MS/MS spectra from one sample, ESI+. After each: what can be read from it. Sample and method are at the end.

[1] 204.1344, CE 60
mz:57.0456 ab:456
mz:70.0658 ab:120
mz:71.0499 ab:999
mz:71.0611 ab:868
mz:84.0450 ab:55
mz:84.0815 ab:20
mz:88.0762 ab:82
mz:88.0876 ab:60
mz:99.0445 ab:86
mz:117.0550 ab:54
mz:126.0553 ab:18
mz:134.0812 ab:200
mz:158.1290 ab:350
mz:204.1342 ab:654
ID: Likely formula C8H17N3O3 ([M+H]+, ion C8H18N3O3+). Class: Hydroxy acids and derivatives. RT 164 s.
Ranked candidates for C8H17N3O3 [M+H]+: CN=C(NC)NCCCC(O)C(=O)O (in silico): 19%; none of these: 81%
Fragment ions: m/z 57.0456 C2H5N2+; m/z 70.0658 C4H8N+; m/z 71.0499 C4H7O+; m/z 71.0611 C3H7N2+; m/z 84.0450 C4H6NO+; m/z 88.0762 C4H10NO+; m/z 88.0876 C3H10N3+; m/z 99.0445 C5H7O2+; m/z 117.0550 C5H9O3+ (C3H9N3 lost); m/z 134.0812 C5H12NO3+ (C3H6N2 lost); m/z 158.1290 C7H16N3O+ (CH2O2 lost); m/z 204.1342 C8H18N3O3+ (precursor)

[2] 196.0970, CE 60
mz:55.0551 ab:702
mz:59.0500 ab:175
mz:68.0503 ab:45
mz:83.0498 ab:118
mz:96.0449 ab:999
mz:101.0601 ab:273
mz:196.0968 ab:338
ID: Composition C10H14NO3+; not identified further. RT 166 s.
Ranked candidates for C10H13NO3 [M+H]+: 5-(4-oxo-1-pyridinyl)pentanoic acid, O=C(O)CCCCn1ccc(=O)cc1: 14%; O=C([O-])CCCC[n+]1cccc(O)c1 (in silico): 3%; none of these: 83%
Fragment ions: m/z 55.0551 C4H7+; m/z 59.0500 C3H7O+; m/z 68.0503 C4H6N+; m/z 83.0498 C5H7O+; m/z 96.0449 C5H6NO+; m/z 101.0601 C5H9O2+ (C5H5NO lost); m/z 196.0968 C10H14NO3+ (precursor)

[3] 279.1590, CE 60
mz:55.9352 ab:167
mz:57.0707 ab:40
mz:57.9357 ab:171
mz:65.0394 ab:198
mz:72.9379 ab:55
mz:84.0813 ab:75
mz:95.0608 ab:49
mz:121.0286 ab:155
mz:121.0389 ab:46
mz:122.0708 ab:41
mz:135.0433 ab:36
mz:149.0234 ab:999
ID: Dibutyl phthalate, CCCCOC(=O)c1ccccc1C(=O)OCCCC or a close isomer (C16H22O4, [M+H]+). Class: Benzene and substituted derivatives. RT 160 s.
Fragment ions: m/z 57.0707 C4H9+; m/z 65.0394 C5H5+; m/z 121.0286 C7H5O2+; m/z 149.0234 C8H5O3+

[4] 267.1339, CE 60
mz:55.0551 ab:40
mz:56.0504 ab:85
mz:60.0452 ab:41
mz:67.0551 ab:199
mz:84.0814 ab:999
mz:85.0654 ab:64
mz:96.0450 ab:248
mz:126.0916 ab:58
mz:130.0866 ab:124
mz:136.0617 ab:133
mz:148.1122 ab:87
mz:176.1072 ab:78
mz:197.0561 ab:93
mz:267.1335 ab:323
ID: Composition C13H19N2O4+; not identified further. RT 167 s.
Ranked candidates for C13H18N2O4 [M+H]+: CC(=O)NC(CCCCn1ccc(=O)cc1)C(=O)O (in silico): 12%; CC(=O)NC(CCCC[n+]1cccc(O)c1)C(=O)[O-] (in silico): 3%; none of these: 85%
Fragment ions: m/z 56.0504 C3H6N+; m/z 60.0452 C2H6NO+; m/z 67.0551 C5H7+; m/z 84.0814 C5H10N+; m/z 85.0654 C5H9O+; m/z 96.0450 C5H6NO+; m/z 126.0916 C7H12NO+; m/z 130.0866 C6H12NO2+; m/z 136.0617 C4H10NO4+; m/z 148.1122 C10H14N+; m/z 176.1072 C11H14NO+ (C2H5NO3 lost); m/z 197.0561 C8H9N2O4+ (C5H10 lost); m/z 267.1335 C13H19N2O4+ (precursor)

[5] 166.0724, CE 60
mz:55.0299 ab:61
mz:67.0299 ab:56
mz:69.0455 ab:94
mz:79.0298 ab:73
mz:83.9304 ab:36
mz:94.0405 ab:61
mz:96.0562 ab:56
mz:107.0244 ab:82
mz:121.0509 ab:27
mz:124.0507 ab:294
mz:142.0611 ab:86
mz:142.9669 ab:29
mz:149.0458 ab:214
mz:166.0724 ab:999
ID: Likely formula C6H7N5O ([M+H]+, ion C6H8N5O+). Class: Imidazopyrimidines. RT 162 s.
Ranked candidates for C6H7N5O [M+H]+: 7-MeG, Cn1cnc2nc(N)nc(O)c21: 24%; 9-Methylguanine, Cn1cnc2c(O)nc(N)nc21: 5%; none of these: 71%
Fragment ions: m/z 55.0299 C2H3N2+; m/z 67.0299 C3H3N2+ (C3H5N3O lost); m/z 69.0455 C3H5N2+ (C3H3N3O lost); m/z 79.0298 C4H3N2+ (C2H5N3O lost); m/z 94.0405 C4H4N3+ (C2H4N2O lost); m/z 96.0562 C4H6N3+ (C2H2N2O lost); m/z 107.0244 C5H3N2O+ (CH5N3 lost); m/z 121.0509 C5H5N4+ (CH3NO lost); m/z 124.0507 C5H6N3O+ (CH2N2 lost); m/z 149.0458 C6H5N4O+ (NH3 lost); m/z 166.0724 C6H8N5O+ (precursor)

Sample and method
Sample origin: Rattus norvegicus
Instrument: Thermo Q Exactive Orbitrap
Material: feces
Health: CCl4-induced liver fibrosis
Treatment: Rhododendron molle extract
Dose: 0.315 g/kg body weight
Time: 2 weeks
Run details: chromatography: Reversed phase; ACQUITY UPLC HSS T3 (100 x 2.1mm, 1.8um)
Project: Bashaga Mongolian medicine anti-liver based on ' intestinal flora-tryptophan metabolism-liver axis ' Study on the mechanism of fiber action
